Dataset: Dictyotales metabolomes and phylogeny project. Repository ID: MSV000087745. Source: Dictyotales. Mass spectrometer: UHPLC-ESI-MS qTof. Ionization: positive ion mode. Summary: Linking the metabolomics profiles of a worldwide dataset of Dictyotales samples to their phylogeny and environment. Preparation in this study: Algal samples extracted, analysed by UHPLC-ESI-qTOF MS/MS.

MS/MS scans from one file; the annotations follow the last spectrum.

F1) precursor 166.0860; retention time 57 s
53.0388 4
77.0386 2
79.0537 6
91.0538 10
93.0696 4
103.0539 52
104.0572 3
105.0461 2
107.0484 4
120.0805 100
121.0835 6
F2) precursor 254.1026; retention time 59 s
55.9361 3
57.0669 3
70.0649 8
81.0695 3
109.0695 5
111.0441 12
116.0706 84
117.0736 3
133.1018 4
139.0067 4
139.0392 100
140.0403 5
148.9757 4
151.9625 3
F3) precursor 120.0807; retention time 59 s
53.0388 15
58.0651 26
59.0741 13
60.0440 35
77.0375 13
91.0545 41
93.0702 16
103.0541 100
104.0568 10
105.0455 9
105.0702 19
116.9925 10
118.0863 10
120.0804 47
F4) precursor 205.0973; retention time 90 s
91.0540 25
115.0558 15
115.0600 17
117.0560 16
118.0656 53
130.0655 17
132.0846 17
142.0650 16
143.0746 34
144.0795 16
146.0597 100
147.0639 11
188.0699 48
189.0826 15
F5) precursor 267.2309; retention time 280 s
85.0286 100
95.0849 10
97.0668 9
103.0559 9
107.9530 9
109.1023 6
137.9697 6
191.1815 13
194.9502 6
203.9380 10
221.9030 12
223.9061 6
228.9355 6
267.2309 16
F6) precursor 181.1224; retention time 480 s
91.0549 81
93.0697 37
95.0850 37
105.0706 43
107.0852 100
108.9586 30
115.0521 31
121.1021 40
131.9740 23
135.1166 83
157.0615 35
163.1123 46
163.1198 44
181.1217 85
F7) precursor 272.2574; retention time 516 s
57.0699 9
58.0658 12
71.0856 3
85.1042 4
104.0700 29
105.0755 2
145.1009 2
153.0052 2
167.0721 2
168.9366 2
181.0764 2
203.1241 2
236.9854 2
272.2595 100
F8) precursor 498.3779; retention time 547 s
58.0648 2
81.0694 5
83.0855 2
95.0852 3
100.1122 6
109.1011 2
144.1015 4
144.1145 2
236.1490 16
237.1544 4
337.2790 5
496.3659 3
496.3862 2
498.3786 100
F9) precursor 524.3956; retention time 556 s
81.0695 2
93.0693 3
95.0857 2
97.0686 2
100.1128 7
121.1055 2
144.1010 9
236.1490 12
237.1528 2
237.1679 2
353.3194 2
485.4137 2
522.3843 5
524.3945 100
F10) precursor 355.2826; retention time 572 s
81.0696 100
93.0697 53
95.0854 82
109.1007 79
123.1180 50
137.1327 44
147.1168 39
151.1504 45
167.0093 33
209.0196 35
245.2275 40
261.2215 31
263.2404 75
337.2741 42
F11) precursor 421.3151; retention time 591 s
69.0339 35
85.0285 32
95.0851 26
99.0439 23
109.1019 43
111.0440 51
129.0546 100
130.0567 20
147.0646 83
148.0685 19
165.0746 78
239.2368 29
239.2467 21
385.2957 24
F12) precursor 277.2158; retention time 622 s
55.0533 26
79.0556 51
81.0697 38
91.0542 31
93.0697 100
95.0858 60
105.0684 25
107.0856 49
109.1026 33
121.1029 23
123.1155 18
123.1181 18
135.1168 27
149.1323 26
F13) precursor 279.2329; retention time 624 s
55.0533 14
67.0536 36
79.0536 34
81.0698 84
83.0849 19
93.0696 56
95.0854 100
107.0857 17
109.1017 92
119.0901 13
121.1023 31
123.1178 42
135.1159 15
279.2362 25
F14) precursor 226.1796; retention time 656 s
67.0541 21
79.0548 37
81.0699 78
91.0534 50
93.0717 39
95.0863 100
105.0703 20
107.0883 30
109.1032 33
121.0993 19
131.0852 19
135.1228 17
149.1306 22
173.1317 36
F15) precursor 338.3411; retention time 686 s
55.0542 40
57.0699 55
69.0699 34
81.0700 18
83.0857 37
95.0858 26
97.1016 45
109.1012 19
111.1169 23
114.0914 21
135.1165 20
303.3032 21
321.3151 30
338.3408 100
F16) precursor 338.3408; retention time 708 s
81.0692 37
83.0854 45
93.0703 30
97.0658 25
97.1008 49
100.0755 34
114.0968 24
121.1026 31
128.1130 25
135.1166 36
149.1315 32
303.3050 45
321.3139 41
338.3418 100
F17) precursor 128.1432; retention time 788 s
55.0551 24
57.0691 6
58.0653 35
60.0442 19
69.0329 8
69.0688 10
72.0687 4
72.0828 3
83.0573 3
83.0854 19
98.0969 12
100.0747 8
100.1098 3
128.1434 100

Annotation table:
F1 (166.0860): Putatively Phenylalanine (C9H11NO2, [M+H]+): NC(Cc1ccccc1)C(=O)O. Class: Carboxylic acids and derivatives.
Peak assignments: 120.0805: C8H10N+ phenylalanine immonium; 107.0484: C7H7O+ loss of C2H5NO; 103.0539: C8H7+ loss of CH5NO2; 93.0696: C7H9+ (piece *Cc1ccccc1); 91.0538: C7H7+ benzyl/tropylium; 79.0537: C6H7+ (piece *c1ccccc1); 53.0388: C4H5+
F2 (254.1026): C12H16NO5+; most likely C12H15NO5 as [M+H]+. No structure assigned.
Peak assignments: 139.0392: C7H7O3+; 116.0706: C5H10NO2+; 111.0441: C6H7O2+; 70.0649: C4H8N+
F3 (120.0807): Composition C8H10N+; not identified further. May be an in-source fragment.
Peak assignments: 120.0804: precursor; 103.0541: C8H7+ loss of NH3; 93.0702: C7H9+ loss of HCN; 91.0545: C7H7+ loss of CH3N; 53.0388: C4H5+ loss of C4H5N
F4 (205.0973): C11H13N2O2+; most likely C11H12N2O2 as [M+H]+. No structure assigned. (p = 0.94).
Peak assignments: 188.0699: C11H10NO2+ loss of NH3; 146.0597: C9H8NO+ loss of C2H5NO; 142.0650: C10H8N+ loss of CH5NO2; 130.0655: C9H8N+ loss of C2H5NO2; 118.0656: C8H8N+ loss of C3H5NO2; 91.0540: C7H7+
F5 (267.2309): Composition C17H31O2+; not identified further. (p = 0.95).
Possible structures for C17H30O2 [M+H]+ (probability): Hydroprene, CCOC(=O)C=C(C)C=CCC(C)CCCC(C)C (0.46); something else (0.54)
Peak assignments: 267.2309: precursor; 95.0849: C7H11+; 85.0286: C4H5O2+
F6 (181.1224): Composition C11H17O2+; not identified further.
Peak assignments: 181.1217: precursor; 163.1123: C11H15O+ loss of H2O; 135.1166: C10H15+ loss of CH2O2; 121.1021: C9H13+ loss of C2H4O2; 107.0852: C8H11+ loss of C3H6O2; 105.0706: C8H9+ loss of C3H8O2; 95.0850: C7H11+ loss of C4H6O2; 93.0697: C7H9+ loss of C4H8O2; 91.0549: C7H7+ loss of C4H10O2
F7 (272.2574): C16H34NO2+; most likely C16H33NO2 as [M+H]+. No structure assigned. Class: Carboxylic acids and derivatives.
Possible structures (probability): 2-(Dodecyldimethylammonio)acetate, CCCCCCCCCCCC[N+](C)(C)CC(=O)[O-] as [M+H]+ (0.46); Dodecyl methacrylate, C=C(C)C(=O)OCCCCCCCCCCCC as [M+NH4]+ (0.05); something else (0.49)
Peak assignments: 272.2595: precursor; 104.0700: C4H10NO2+; 71.0856: C5H11+; 58.0658: C3H8N+; 57.0699: C4H9+
F8 (498.3779): Level 3: LDGTS 18:2 | C28H51NO6 | [M+H]+.
Peak assignments: 498.3786: precursor; 236.1490: C10H22NO5+; 144.1015: C7H14NO2+; 109.1011: C8H13+; 100.1122: C6H14N+; 95.0852: C7H11+; 83.0855: C6H11+; 81.0694: C6H9+; 58.0648: C3H8N+
F9 (524.3956): lyso-DGTS or lyso-DGTA betaine lipid; LDGTS 20:3; C30H53NO6; [M+H]+.
Peak assignments: 524.3945: precursor; 236.1490: C10H22NO5+; 144.1010: C7H14NO2+; 100.1128: C6H14N+; 95.0857: C7H11+; 93.0693: C7H9+; 81.0695: C6H9+
F10 (355.2826): C21H38O4, [M+H]+: MG 18:2 or an isomer (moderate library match).
Peak assignments: 337.2741: C21H37O3+ loss of H2O; 245.2275: C18H29+; 147.1168: C11H15+; 137.1327: C10H17+; 109.1007: C8H13+; 95.0854: C7H11+; 93.0697: C7H9+; 81.0696: C6H9+
F11 (421.3151): C22H45O7+; most likely C22H44O7 as [M+H]+. No structure assigned.
Possible structures for C22H44O7 [M+H]+ (probability): 2,3,4,5,6-pentahydroxyhexyl hexadecanoate, CCCCCCCCCCCCCCCC(=O)OCC(O)C(O)C(O)C(O)CO (0.20); CCCCCCCCCCCCCCCC(=O)OC(C(O)CO)C(O)C(O)CO (0.10); CCCCCCCCCCCCCCCC(=O)OC(CO)C(O)C(O)C(O)CO (0.05); something else (0.65)
Peak assignments: 385.2957: C22H41O5+ loss of 2 H2O; 239.2368: C16H31O+; 147.0646: C6H11O4+; 129.0546: C6H9O3+; 111.0440: C6H7O2+; 109.1019: C8H13+; 99.0439: C5H7O2+; 95.0851: C7H11+; 85.0285: C4H5O2+; 69.0339: C4H5O+
F12 (277.2158): Composition C18H29O2+; not identified further. (p = 1.00).
Peak assignments: 149.1323: C11H17+; 135.1168: C10H15+; 107.0856: C8H11+; 95.0858: C7H11+; 93.0697: C7H9+; 91.0542: C7H7+; 81.0697: C6H9+; 55.0533: C4H7+
F13 (279.2329): Composition C18H31O2+; not identified further. Class: Fatty Acyls.
Peak assignments: 135.1159: C10H15+; 123.1178: C9H15+; 109.1017: C8H13+; 107.0857: C8H11+; 95.0854: C7H11+; 93.0696: C7H9+; 83.0849: C6H11+; 81.0698: C6H9+; 79.0536: C6H7+; 67.0536: C5H7+; 55.0533: C4H7+
F14 (226.1796): Composition C13H24NO2+; not identified further.
Peak assignments: 173.1317: C13H17+ loss of 2 H2O + NH3; 131.0852: C10H11+ loss of C3H13NO2; 105.0703: C8H9+; 95.0863: C7H11+; 91.0534: C7H7+; 81.0699: C6H9+; 79.0548: C6H7+; 67.0541: C5H7+
F15 (338.3411): [M+H]+ of FA 22:1 amide, C22H43NO; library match, given at the level the spectrum supports.
Peak assignments: 338.3408: precursor; 321.3151: C22H41O+ loss of NH3; 303.3032: C22H39+ loss of H2O + NH3; 135.1165: C10H15+; 114.0914: C6H12NO+; 111.1169: C8H15+; 109.1012: C8H13+; 97.1016: C7H13+; 95.0858: C7H11+; 83.0857: C6H11+; 81.0700: C6H9+; 69.0699: C5H9+; 57.0699: C4H9+; 55.0542: C4H7+
F16 (338.3408): Composition C22H44NO+; not identified further.
Peak assignments: 338.3418: precursor; 321.3139: C22H41O+ loss of NH3; 303.3050: C22H39+ loss of H2O + NH3; 149.1315: C11H17+; 135.1166: C10H15+; 100.0755: C5H10NO+; 97.1008: C7H13+; 93.0703: C7H9+; 83.0854: C6H11+; 81.0692: C6H9+
F17 (128.1432): C8H18N+; most likely C8H17N as [M+H]+. No structure assigned.
Peak assignments: 128.1434: precursor; 98.0969: C6H12N+ loss of C2H6; 83.0854: C6H11+ loss of C2H7N; 58.0653: C3H8N+ loss of C5H10; 57.0691: C4H9+ loss of C4H9N; 55.0551: C4H7+ loss of C4H11N
